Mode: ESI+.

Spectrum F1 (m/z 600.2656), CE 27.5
69.0343;5 C4H5O+
79.0548;4 C6H7+
85.0290;21 C4H5O2+
91.0547;5 C7H7+
93.0705;7 C7H9+
97.0289;6 C5H5O2+
97.0653;14 C6H9O+
103.0546;6 C8H7+
105.0702;10 C8H9+
107.0496;7 C7H7O+
121.0650;47 C8H9O+
127.0392;7 C6H7O3+
135.0804;4 C9H11O+
145.0496;6 C6H9O4+
165.0911;43 C10H13O2+
191.0702;6 C11H11O3+
259.1329;100 C16H19O3+
271.1315;4
287.1275;8 C17H19O4+
331.1546;5 C19H23O5+
547.2177;5 C28H35O11+ loss of 2 H2O + NH3
565.2294;6 C28H37O12+ loss of H2O + NH3
ID: Likely formula C28H38O13 ([M+NH4]+, ion C28H42NO13+). Likely class: Stilbenes.

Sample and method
Species named by the depositors: Stemona japonica
Acquired on: Q Exactive
Dataset: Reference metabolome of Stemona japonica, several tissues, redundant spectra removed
